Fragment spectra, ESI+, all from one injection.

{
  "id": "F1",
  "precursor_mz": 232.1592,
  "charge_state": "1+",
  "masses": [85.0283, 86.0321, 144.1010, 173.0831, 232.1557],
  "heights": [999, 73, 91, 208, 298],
  "label": ["C4H5O2+", "", "C7H14NO2+ (C4H8O2 lost)", "C8H13O4+ (C3H9N lost)", "C11H22NO4+ (precursor)"]
}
Ion formula C11H22NO4+; adduct and structure open. Likely class: Fatty Acyls. Estimated probability 1.00. Observed at 340 s.

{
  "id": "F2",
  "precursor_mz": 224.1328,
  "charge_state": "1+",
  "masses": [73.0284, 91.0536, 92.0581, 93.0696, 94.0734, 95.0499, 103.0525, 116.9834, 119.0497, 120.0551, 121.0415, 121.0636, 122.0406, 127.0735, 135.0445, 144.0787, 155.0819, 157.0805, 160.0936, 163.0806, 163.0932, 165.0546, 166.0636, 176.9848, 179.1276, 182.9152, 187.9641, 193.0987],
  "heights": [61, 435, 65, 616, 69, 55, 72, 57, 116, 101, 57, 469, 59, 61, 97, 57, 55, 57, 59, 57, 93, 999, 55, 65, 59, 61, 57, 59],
  "label": ["C3H5O2+", "C7H7+", "", "C7H9+", "", "C6H7O+", "C8H7+", "", "C8H7O+", "", "", "C8H9O+", "", "", "C8H7O2+ (C4H11NO lost)", "", "", "", "", "", "", "C9H9O3+ (C3H9N lost)", "", "", "", "", "", ""]
}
Ion formula C12H18NO3+; adduct and structure open. Estimated probability 1.00. Observed at 423 s.

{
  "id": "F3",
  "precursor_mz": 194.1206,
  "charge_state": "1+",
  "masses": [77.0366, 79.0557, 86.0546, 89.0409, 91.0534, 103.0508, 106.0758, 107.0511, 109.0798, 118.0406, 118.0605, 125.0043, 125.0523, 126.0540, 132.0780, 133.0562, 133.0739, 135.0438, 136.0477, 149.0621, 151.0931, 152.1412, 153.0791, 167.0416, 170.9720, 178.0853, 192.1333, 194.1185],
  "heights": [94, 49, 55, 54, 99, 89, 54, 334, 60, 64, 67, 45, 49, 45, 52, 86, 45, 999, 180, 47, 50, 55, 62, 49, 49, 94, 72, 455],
  "label": ["", "C6H7+", "", "", "C7H7+", "", "", "C7H7O+ (C4H9NO lost)", "", "", "", "", "", "C6H8NO2+ (C5H8 lost)", "", "", "", "C8H7O2+ (C3H9N lost)", "", "", "", "", "", "", "", "C10H12NO2+ (CH4 lost)", "", "C11H16NO2+ (precursor)"]
}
Ion formula C11H16NO2+; adduct and structure open. Estimated probability 0.94. Observed at 304 s.

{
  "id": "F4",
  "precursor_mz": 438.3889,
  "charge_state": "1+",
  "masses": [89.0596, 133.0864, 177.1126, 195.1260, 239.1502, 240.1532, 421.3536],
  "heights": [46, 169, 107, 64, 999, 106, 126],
  "label": ["", "", "", "", "C10H23O6+", "", "C23H49O6+ (NH3 lost)"]
}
C23H52NO6+; most likely C23H48O6 as [M+NH4]+. No structure assigned. Likely class: Organooxygen compounds. Estimated probability 0.92. Observed at 909 s.
Possible structures for C23H48O6 [M+NH4]+ (probability): 2-[2-[2-[2-(2-tridecoxyethoxy)ethoxy]ethoxy]ethoxy]ethanol, CCCCCCCCCCCCCOCCOCCOCCOCCOCCO: 16% | CCCCCCCCCCCC(C)OCCOCCOCCOCCOCCO (in silico): 12% | other: 72%

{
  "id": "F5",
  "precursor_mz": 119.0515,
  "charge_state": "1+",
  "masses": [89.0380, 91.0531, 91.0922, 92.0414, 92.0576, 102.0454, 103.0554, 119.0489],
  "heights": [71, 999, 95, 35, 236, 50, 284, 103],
  "label": ["C7H5+ (CH2O lost)", "C7H7+ (CO lost)", "", "", "", "", "", "C8H7O+ (precursor)"]
}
Ion formula C8H7O+; adduct and structure open. Possibly formed in the source. Estimated probability 1.00. Observed at 142 s.

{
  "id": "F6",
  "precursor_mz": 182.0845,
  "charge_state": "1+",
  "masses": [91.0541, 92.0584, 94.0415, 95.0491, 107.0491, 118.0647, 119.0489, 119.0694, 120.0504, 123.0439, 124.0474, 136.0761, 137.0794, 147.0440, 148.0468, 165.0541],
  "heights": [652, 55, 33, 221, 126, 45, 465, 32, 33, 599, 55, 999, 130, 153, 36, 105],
  "label": ["C7H7+ benzyl/tropylium", "", "", "C6H7O+ (C3H5NO2 lost)", "C7H7O+ hydroxybenzyl", "C8H8N+ (CH2O2 + H2O lost)", "C8H7O+ (CH5NO2 lost)", "", "", "C7H7O2+ (C2H5NO lost)", "", "C8H10NO+ tyrosine immonium", "", "C9H7O2+ (H2O + NH3 lost)", "", "C9H9O3+ (NH3 lost)"]
}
[M+H]+ of C9H11NO3: Tyrosine, NC(Cc1ccc(O)cc1)C(=O)O. Estimated probability 0.91. Observed at 137 s.
Possible structures for C9H11NO3 [M+H]+ (probability): Tyrosine, NC(Cc1ccc(O)cc1)C(=O)O: 91% | other: 9%

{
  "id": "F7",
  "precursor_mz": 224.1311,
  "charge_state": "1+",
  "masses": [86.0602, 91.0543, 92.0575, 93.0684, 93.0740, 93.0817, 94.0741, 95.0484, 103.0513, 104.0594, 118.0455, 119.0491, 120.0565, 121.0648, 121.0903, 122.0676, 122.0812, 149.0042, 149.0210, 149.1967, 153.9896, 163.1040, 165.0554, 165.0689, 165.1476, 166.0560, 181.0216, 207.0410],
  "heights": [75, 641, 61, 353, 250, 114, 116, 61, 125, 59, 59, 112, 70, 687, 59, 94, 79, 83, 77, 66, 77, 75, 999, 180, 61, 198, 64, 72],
  "label": ["C4H8NO+", "C7H7+", "", "C7H9+", "", "", "", "C6H7O+", "", "", "", "C8H7O+", "", "C8H9O+", "", "", "C4H12NO3+", "", "", "", "", "", "C9H9O3+ (C3H9N lost)", "", "", "", "", ""]
}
Ion formula C12H18NO3+; adduct and structure open. Estimated probability 1.00. Observed at 450 s.

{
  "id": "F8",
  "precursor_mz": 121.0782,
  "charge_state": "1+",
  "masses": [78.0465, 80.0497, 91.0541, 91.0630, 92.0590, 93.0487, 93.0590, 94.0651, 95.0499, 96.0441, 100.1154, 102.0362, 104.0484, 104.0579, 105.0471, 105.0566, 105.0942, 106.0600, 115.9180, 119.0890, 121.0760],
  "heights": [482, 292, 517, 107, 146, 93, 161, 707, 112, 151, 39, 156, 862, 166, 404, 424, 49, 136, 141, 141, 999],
  "label": ["", "C5H6N+ (C2H3N lost)", "", "", "", "", "", "C6H8N+ (HCN lost)", "", "", "", "", "C7H6N+ (NH3 lost)", "", "", "", "", "", "", "", "C7H9N2+ (precursor)"]
}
Ion formula C7H9N2+; adduct and structure open. Estimated probability 0.99. Observed at 107 s.

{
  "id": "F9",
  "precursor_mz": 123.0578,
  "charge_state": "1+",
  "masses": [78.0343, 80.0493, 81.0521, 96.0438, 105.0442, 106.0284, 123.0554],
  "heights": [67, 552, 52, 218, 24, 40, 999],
  "label": ["C5H4N+ (CH3NO lost)", "C5H6N+ (HNCO lost)", "", "C5H6NO+ (HCN lost)", "C6H5N2+ (H2O lost)", "C6H4NO+ (NH3 lost)", "C6H7N2O+ (precursor)"]
}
[M+H]+ of C6H6N2O: Nicotinamide, NC(=O)c1cccnc1. Likely class: Pyridines and derivatives. Estimated probability 0.90. Observed at 92 s.
Possible structures for C6H6N2O [M+H]+ (probability): Nicotinamide, NC(=O)c1cccnc1: 90% | other: 10%

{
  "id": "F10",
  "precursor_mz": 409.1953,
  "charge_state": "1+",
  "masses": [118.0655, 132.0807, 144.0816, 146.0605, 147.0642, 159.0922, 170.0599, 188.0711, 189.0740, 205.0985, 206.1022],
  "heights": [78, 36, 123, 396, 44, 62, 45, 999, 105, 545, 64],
  "label": ["C8H8N+", "", "C10H10N+", "C9H8NO+", "", "C10H11N2+", "C11H8NO+", "C11H10NO2+", "", "C11H13N2O2+", ""]
}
Ion formula C22H25N4O4+; adduct and structure open. Likely class: Indoles and derivatives. Estimated probability 0.99. Observed at 369 s.

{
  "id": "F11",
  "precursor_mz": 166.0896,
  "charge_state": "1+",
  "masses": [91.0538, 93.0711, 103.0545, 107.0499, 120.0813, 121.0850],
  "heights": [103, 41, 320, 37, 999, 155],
  "label": ["C7H7+ benzyl/tropylium", "C7H9+ (C2H3NO2 lost)", "C8H7+ (CH5NO2 lost)", "", "C8H10N+ phenylalanine immonium", ""]
}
[M+H]+ of C9H11NO2: Phenylalanine, NC(Cc1ccccc1)C(=O)O. Likely class: Carboxylic acids and derivatives. Estimated probability 0.94. Observed at 291 s.
Possible structures for C9H11NO2 [M+H]+ (probability): Phenylalanine, NC(Cc1ccccc1)C(=O)O: 94% | other: 6%

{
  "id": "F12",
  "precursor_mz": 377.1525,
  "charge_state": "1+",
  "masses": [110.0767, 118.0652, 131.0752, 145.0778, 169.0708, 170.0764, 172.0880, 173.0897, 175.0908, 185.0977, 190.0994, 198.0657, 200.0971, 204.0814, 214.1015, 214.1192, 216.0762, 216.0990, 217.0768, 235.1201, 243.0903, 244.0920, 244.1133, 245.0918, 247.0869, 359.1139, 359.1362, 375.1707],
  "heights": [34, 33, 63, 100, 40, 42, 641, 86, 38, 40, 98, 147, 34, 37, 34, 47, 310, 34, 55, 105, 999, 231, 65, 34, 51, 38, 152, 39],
  "label": ["", "", "", "C9H9N2+", "", "C3H12N3O5+", "C10H10N3+", "", "", "C13H13O+", "", "C11H8N3O+", "", "", "", "C9H16N3O3+", "C11H10N3O2+", "", "", "", "C12H11N4O2+", "", "", "", "C16H11N2O+", "", "C17H19N4O5+ (H2O lost)", ""]
}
[M+H]+ of C17H20N4O6: Riboflavin, Cc1cc2nc3c(=O)[nH]c(=O)nc-3n(CC(O)C(O)C(O)CO)c2cc1C. Likely class: Pteridines and derivatives. Estimated probability 0.91. Observed at 432 s.
Possible structures for C17H20N4O6 [M+H]+ (probability): Riboflavin, Cc1cc2nc3c(=O)[nH]c(=O)nc-3n(CC(O)C(O)C(O)CO)c2cc1C: 91% | other: 9%

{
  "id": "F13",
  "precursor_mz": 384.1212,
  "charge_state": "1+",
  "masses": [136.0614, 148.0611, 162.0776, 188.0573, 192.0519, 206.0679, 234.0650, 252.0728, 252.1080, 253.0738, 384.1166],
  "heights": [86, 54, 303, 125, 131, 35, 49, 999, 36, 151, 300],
  "label": ["", "", "", "", "", "", "C9H8N5O3+", "C9H10N5O4+", "", "", "C14H18N5O8+ (precursor)"]
}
[M+H]+ of C14H17N5O8: S-N6-succinyladenosine, O=C(O)CC(Nc1ncnc2c1ncn2C1OC(CO)C(O)C1O)C(=O)O. Likely class: Purine nucleosides. Estimated probability 0.95. Observed at 346 s.
Possible structures for C14H17N5O8 [M+H]+ (probability): S-N6-succinyladenosine, O=C(O)CC(Nc1ncnc2c1ncn2C1OC(CO)C(O)C1O)C(=O)O: 95% | other: 5%

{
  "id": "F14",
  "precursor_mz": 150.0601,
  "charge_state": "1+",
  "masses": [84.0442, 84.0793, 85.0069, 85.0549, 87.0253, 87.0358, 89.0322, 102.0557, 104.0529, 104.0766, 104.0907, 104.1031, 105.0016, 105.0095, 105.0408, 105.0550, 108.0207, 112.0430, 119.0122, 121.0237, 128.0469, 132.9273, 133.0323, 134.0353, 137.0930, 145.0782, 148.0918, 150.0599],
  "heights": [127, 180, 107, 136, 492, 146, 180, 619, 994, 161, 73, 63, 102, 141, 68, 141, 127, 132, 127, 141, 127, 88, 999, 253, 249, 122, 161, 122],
  "label": ["C4H6NO+ (CH6OS lost)", "C5H10N+ (H2O2S lost)", "", "", "C4H7S+ (CH5NO2 lost)", "", "", "C4H8NO2+ (CH4S lost)", "C4H10NS+ (CH2O2 lost)", "", "", "", "C3H5O2S+ (C2H7N lost)", "", "", "", "", "", "", "", "", "", "C5H9O2S+ (NH3 lost)", "", "", "", "", "C5H12NO2S+ (precursor)"]
}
C5H12NO2S+; most likely C5H11NO2S as [M+H]+. No structure assigned. Likely class: Carboxylic acids and derivatives. Estimated probability 1.00. Observed at 79 s.
Possible structures for C5H11NO2S [M+H]+ (probability): Methionine, CSCCC(N)C(=O)O: 36% | other: 64%

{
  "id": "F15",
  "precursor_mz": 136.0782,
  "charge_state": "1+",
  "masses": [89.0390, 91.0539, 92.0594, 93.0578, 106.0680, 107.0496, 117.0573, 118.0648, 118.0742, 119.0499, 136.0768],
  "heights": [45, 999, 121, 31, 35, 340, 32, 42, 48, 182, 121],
  "label": ["C7H5+ (CH5NO lost)", "C7H7+ (CH3NO lost)", "", "", "", "C7H7O+ (CH3N lost)", "", "C8H8N+ (H2O lost)", "", "C8H7O+ (NH3 lost)", "C8H10NO+ (precursor)"]
}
Ion formula C8H10NO+; adduct and structure open. Possibly formed in the source. Estimated probability 0.92. Observed at 138 s.

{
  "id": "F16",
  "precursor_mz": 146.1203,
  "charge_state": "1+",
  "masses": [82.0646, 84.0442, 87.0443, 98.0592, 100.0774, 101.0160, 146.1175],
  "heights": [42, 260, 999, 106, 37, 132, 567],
  "label": ["C5H8N+ (C2H8O2 lost)", "C4H6NO+ (C3H10O lost)", "C4H7O2+ (C3H9N lost)", "C5H8NO+ (C2H8O lost)", "", "", "C7H16NO2+ (precursor)"]
}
Ion formula C7H16NO2+; adduct and structure open. Estimated probability 1.00. Observed at 50 s.

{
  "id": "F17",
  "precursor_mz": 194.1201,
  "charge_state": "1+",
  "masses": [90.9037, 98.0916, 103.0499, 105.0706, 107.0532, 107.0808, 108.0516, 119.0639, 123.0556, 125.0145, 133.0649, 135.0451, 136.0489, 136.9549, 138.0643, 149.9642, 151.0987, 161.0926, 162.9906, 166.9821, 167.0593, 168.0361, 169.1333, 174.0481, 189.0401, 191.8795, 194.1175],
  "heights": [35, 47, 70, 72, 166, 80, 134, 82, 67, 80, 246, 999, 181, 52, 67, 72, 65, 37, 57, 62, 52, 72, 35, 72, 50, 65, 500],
  "label": ["", "", "", "C8H9+ (C3H7NO2 lost)", "", "", "", "", "", "", "C9H9O+ (C2H7NO lost)", "C8H7O2+ (C3H9N lost)", "", "", "", "", "", "", "", "", "", "", "", "", "", "", "C11H16NO2+ (precursor)"]
}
Ion formula C11H16NO2+; adduct and structure open. Estimated probability 0.90. Observed at 515 s.

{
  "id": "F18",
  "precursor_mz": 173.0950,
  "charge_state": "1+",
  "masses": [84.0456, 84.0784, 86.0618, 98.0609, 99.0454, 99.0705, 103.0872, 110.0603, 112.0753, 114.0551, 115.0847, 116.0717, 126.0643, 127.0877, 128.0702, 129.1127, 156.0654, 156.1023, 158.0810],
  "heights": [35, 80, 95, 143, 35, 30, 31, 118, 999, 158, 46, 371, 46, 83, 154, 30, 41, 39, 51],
  "label": ["", "", "C4H8NO+ (C3H5NO2 lost)", "C5H8NO+ (C2H5NO2 lost)", "", "", "", "C6H8NO+ (CH5NO2 lost)", "C6H10NO+ (CH3NO2 lost)", "C5H8NO2+ (C2H5NO lost)", "", "C5H10NO2+ (C2H3NO lost)", "", "C6H11N2O+ (CH2O2 lost)", "C6H10NO2+ (CH3NO lost)", "", "C7H10NO3+ (NH3 lost)", "", ""]
}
C7H13N2O3+; most likely C7H12N2O3 as [M+H]+. No structure assigned. Estimated probability 0.88. Observed at 53 s.

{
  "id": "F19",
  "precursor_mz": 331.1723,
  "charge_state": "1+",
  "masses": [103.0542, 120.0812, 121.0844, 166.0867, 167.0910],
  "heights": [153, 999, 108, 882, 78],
  "label": ["C8H7+", "C8H10N+", "", "C9H12NO2+", ""]
}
Ion formula C18H23N2O4+; adduct and structure open. Estimated probability 1.00. Observed at 295 s.
